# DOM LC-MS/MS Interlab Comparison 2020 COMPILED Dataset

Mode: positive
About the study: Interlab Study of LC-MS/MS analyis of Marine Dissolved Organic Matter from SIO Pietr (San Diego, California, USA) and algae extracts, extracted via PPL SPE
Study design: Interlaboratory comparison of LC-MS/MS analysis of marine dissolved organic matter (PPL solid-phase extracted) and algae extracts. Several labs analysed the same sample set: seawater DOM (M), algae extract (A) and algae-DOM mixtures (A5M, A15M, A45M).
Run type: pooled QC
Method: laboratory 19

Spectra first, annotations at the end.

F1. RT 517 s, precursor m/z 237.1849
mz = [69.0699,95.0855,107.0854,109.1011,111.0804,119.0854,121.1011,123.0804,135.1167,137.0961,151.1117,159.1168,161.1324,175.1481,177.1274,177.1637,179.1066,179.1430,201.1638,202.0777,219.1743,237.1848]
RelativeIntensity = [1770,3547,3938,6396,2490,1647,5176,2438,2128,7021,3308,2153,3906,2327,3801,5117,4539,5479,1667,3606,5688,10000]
assignment = ["C5H9+","C7H11+","C8H11+","C8H13+","C7H11O+","C9H11+","","","C10H15+","","C10H15O+ (C5H10O lost)","C12H15+ (C3H10O2 lost)","C12H17+ (C3H8O2 lost)","C13H19+ (C2H6O2 lost)","C12H17O+ (C3H8O lost)","C13H21+ (C2H4O2 lost)","C11H15O2+ (C4H10 lost)","C12H19O+ (C3H6O lost)","C15H21+ (2 H2O lost)","","C15H23O+ (H2O lost)","C15H25O2+ (precursor)"]
F2. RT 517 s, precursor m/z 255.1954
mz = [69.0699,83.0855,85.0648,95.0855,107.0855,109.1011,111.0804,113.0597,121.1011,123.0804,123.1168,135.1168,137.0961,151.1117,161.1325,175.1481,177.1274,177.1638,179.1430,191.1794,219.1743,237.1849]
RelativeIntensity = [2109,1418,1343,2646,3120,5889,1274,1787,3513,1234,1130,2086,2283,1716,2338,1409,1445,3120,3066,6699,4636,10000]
assignment = ["C5H9+","C6H11+","C5H9O+","C7H11+","C8H11+","C8H13+","C7H11O+","C6H9O2+","","","","C10H15+","","C10H15O+","C12H17+ (C3H10O3 lost)","C13H19+ (C2H8O3 lost)","C12H17O+ (C3H10O2 lost)","C13H21+ (C2H6O3 lost)","C12H19O+ (C3H8O2 lost)","C14H23+ (CH2O2 + H2O lost)","C15H23O+ (2 H2O lost)","C15H25O2+ (H2O lost)"]
F3. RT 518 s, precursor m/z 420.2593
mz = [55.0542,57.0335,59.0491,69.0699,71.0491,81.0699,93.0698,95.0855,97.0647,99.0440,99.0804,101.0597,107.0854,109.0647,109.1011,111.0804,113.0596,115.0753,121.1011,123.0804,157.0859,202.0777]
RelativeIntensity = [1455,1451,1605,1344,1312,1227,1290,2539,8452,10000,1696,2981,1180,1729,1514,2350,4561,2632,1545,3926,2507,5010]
assignment = ["C4H7+","C3H5O+","C3H7O+","C5H9+","C4H7O+","C6H9+","C7H9+","C7H11+","C6H9O+","C5H7O2+","C6H11O+","C5H9O2+","C8H11+","C7H9O+","C8H13+","C7H11O+","C6H9O2+","C6H11O2+","","","C8H13O3+",""]
F4. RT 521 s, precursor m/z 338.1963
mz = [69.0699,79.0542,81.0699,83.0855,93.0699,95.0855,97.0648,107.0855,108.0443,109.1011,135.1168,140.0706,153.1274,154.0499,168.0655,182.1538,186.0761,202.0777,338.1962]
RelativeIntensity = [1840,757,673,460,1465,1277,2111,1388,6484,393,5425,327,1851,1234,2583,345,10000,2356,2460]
assignment = ["C5H9+","C6H7+","C6H9+","C6H11+","C7H9+","C7H11+","C6H9O+","C8H11+","C6H6NO+","C8H13+","C10H15+","","C10H17O+","","C8H10NO3+","","","","C18H28NO5+ (precursor)"]
F5. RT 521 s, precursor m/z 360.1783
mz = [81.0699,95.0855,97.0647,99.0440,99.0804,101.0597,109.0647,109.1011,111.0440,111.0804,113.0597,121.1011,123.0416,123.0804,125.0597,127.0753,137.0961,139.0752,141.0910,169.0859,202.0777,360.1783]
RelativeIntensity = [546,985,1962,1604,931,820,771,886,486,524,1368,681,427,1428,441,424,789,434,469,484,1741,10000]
assignment = ["C6H9+","C7H11+","C6H9O+","C5H7O2+","C6H11O+","C5H9O2+","C7H9O+","C8H13+","C6H7O2+","C7H11O+","C6H9O2+","","","","C7H9O2+","C7H11O2+","","C8H11O2+","C8H13O2+","C9H13O3+","","C18H27NNaO5+ (precursor)"]
F6. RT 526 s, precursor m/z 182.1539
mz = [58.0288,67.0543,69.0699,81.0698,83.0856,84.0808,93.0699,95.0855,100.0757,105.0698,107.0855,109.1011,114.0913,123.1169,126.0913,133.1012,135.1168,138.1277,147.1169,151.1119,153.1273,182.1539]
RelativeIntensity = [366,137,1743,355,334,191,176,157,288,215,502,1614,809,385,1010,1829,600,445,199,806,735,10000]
assignment = ["C2H4NO+","C5H7+","C5H9+","C6H9+","C6H11+ (C5H9NO lost)","C5H10N+ (C6H10O lost)","C7H9+ (C4H11NO lost)","C7H11+ (C4H9NO lost)","C5H10NO+ (C6H10 lost)","C8H9+ (C3H11NO lost)","C8H11+ (C3H9NO lost)","C8H13+ (C3H7NO lost)","C6H12NO+ (C5H8 lost)","","C7H12NO+ (C4H8 lost)","C10H13+ (CH7NO lost)","C10H15+ (CH5NO lost)","C9H16N+ (C2H4O lost)","C11H15+ (H2O + NH3 lost)","C10H15O+ (CH5N lost)","C10H17O+ (CH3N lost)","C11H20NO+ (precursor)"]
F7. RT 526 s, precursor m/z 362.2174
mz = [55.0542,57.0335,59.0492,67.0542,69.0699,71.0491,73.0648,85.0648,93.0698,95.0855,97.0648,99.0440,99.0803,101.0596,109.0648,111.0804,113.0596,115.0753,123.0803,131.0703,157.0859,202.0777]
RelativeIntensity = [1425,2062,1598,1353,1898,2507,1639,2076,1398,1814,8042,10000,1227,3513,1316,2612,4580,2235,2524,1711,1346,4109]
assignment = ["C4H7+","C3H5O+","C3H7O+","C5H7+","C5H9+","C4H7O+","C4H9O+","C5H9O+","C7H9+","C7H11+","C6H9O+","C5H7O2+","C6H11O+","C5H9O2+","C7H9O+","C7H11O+","C6H9O2+","C6H11O2+","","C6H11O3+","C8H13O3+",""]
F8. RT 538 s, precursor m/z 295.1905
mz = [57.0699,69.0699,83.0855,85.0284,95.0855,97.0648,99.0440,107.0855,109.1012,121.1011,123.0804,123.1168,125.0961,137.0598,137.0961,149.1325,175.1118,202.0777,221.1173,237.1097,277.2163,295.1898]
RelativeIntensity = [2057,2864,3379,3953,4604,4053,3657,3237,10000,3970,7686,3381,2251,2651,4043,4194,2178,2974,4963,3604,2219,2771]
assignment = ["C4H9+","C5H9+","C6H11+","C4H5O2+","C7H11+","C6H9O+","C5H7O2+","C8H11+","C8H13+","","","","","C8H9O2+","","C11H17+","C12H15O+","","C13H17O3+ (C4H10O lost)","","","C17H27O4+ (precursor)"]
F9. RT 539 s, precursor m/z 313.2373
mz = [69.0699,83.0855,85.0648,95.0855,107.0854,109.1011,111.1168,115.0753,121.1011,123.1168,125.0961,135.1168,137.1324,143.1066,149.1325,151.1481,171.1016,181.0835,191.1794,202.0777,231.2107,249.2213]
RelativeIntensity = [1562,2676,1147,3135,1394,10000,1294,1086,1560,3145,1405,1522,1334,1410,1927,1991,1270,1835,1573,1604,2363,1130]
assignment = ["C5H9+","C6H11+","C5H9O+","C7H11+","C8H11+","C8H13+","C8H15+","C6H11O2+","","","","C10H15+","C10H17+","C8H15O2+","C11H17+","C11H19+","C9H15O3+","","C14H23+","","C17H27+ (CH6O4 lost)","C17H29O+ (CH2O2 + H2O lost)"]
F10. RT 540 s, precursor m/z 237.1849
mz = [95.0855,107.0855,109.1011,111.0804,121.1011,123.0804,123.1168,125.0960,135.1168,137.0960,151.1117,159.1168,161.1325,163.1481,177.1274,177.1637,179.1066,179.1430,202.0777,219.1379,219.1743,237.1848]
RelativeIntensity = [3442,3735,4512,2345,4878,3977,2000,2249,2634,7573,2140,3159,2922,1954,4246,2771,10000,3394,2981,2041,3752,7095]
assignment = ["C7H11+","C8H11+","C8H13+","C7H11O+","","","","","C10H15+","","C10H15O+ (C5H10O lost)","C12H15+ (C3H10O2 lost)","C12H17+ (C3H8O2 lost)","C12H19+ (C3H6O2 lost)","C12H17O+ (C3H8O lost)","C13H21+ (C2H4O2 lost)","C11H15O2+ (C4H10 lost)","C12H19O+ (C3H6O lost)","","","C15H23O+ (H2O lost)","C15H25O2+ (precursor)"]
F11. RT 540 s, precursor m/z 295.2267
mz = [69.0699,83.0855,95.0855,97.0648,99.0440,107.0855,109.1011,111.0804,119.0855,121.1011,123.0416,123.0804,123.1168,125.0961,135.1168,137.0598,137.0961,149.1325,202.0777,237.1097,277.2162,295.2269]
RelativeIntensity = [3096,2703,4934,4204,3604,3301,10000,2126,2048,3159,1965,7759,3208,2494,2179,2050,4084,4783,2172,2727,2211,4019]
assignment = ["C5H9+","C6H11+","C7H11+","C6H9O+","C5H7O2+","C8H11+","C8H13+","C7H11O+","C9H11+","","","","","","C10H15+","","","C11H17+","","","C18H29O2+ (H2O lost)","C18H31O3+ (precursor)"]
F12. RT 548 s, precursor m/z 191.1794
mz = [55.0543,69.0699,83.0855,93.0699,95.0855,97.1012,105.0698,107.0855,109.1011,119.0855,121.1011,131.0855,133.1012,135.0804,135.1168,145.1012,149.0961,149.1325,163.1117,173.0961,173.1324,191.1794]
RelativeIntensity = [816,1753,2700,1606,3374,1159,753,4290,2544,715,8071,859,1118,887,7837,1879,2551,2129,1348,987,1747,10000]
assignment = ["C4H7+","C5H9+","C6H11+","C7H9+ (C7H14 lost)","C7H11+ (C7H12 lost)","C7H13+ (C7H10 lost)","C8H9+ (C6H14 lost)","C8H11+ (C6H12 lost)","C8H13+ (C6H10 lost)","C9H11+ (C5H12 lost)","","","C10H13+ (C4H10 lost)","","C10H15+ (C4H8 lost)","","","C11H17+ (C3H6 lost)","","","","C14H23+ (precursor)"]

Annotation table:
F1 (237.1849): The ion is C15H25O2+. Estimated probability 1.00.
F2 (255.1954): The ion is C15H27O3+.
F3 (420.2593): C20H38NO8+; most likely C20H34O8 as [M+NH4]+. No structure assigned. Estimated probability 0.93.
F4 (338.1963): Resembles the [M+H]+ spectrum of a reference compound (COC(=O)C(OC(=O)CCCCCCCCCO)c1ccccc1, m/z 337.2010); the precursor differs by +N -CH. Likely C18H27NO5, observed as [M+H]+. Treat the relationship as a lead only.
F5 (360.1783): The ion is C18H27NNaO5+. This ion alone may not settle the call. Estimated probability 0.98.
F6 (182.1539): The ion is C11H20NO+.
F7 (362.2174): C17H32NO7+; most likely C17H28O7 as [M+NH4]+. No structure assigned. Estimated probability 0.94.
F8 (295.1905): The ion is C17H27O4+. Estimated probability 0.99.
F9 (313.2373): The ion is C18H33O4+. Estimated probability 1.00.
F10 (237.1849): The ion is C15H25O2+.
F11 (295.2267): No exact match. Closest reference: FA 18:4 ([M+H]+ 277.2162), shifted by +18.0106 (+H2O). That gives C18H31O3+. The formula is firmer than the structure.
F12 (191.1794): The ion is C14H23+.
